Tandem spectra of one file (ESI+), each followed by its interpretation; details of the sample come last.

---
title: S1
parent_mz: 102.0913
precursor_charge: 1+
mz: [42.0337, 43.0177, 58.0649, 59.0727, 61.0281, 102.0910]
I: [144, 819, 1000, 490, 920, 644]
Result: Ion formula C5H12NO+; adduct and structure open. Possibly formed in the source. RT = 477 s Energy setting: 35.
Assigned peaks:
- 42.0337 = C2H4N+
- 43.0177 = C2H3O+
- 58.0649 = C3H8N+
- 102.0910 = precursor

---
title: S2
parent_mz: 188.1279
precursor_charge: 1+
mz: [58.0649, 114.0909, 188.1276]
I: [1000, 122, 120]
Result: Ion formula C9H18NO3+; adduct and structure open. RT = 431 s Energy setting: 35.
Assigned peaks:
- 58.0649 = C3H8N+
- 114.0909 = C6H12NO+
- 188.1276 = precursor

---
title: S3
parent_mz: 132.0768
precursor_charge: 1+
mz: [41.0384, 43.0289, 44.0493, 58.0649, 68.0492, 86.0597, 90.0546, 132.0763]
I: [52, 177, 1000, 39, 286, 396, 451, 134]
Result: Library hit: Creatine; C4H9N3O2; [M+H]+; N=C(N)N(C)CC(=O)O. Belongs to Organic acids and derivatives > Carboxylic acids and derivatives. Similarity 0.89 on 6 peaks. RT = 478 s Energy setting: 35.
Assigned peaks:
- 44.0493 = C2H6N+
- 90.0546 = C3H8NO2+
- 132.0763 = precursor

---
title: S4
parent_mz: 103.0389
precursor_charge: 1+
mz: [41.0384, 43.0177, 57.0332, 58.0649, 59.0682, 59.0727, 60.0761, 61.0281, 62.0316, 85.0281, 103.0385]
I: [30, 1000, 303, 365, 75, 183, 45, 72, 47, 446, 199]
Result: Ion formula C4H7O3+; adduct and structure open. Possibly formed in the source. RT = 477 s Energy setting: 35.
Assigned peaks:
- 43.0177 = C2H3O+
- 57.0332 = C3H5O+
- 61.0281 = C2H5O2+
- 85.0281 = C4H5O2+
- 103.0385 = precursor

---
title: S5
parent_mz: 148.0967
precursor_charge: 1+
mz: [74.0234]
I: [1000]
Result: Ion formula C6H14NO3+; adduct and structure open. Likely class: Carboxylic acids and derivatives. RT = 431 s Energy setting: 35.
Assigned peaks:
- 74.0234 = C2H4NO2+

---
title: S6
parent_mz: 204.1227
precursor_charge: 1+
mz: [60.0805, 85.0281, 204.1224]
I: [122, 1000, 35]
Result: Ion formula C9H18NO4+; adduct and structure open. Likely class: Carboxylic acids and derivatives. RT = 430 s Energy setting: 35.
Assigned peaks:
- 60.0805 = C3H10N+
- 85.0281 = C4H5O2+
- 204.1224 = precursor

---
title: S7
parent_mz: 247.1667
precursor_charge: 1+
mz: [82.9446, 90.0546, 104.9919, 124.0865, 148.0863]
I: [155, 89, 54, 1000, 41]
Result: Ion formula C12H19N6+; adduct and structure open. RT = 472 s Energy setting: 35.
Assigned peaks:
- 124.0865 = C6H10N3+
- 148.0863 = C8H10N3+

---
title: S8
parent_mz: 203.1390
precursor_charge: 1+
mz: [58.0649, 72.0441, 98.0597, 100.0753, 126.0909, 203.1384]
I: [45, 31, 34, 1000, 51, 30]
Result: C9H19N2O3+; most likely C9H18N2O3 as [M+H]+. No structure assigned. Likely class: Carboxylic acids and derivatives. RT = 465 s Energy setting: 35.
Assigned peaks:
- 58.0649 = C3H8N+
- 100.0753 = C5H10NO+
- 126.0909 = C7H12NO+
- 203.1384 = precursor
Chance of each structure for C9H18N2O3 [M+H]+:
- 0.56 N-Acetylisoputreanine, CC(=O)NCCCNCCCC(=O)O
- 0.44 other

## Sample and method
Sample origin: Homo sapiens
MS platform: Thermo Orbitrap Fusion Lumos Tribrid
Material: bone marrow serum
Clinical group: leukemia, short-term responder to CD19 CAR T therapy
Treatment: CD19 CAR T cell therapy
Time: day 28 after CAR T infusion
Method: HILIC positive
Sample: outcome: Short term responders
Data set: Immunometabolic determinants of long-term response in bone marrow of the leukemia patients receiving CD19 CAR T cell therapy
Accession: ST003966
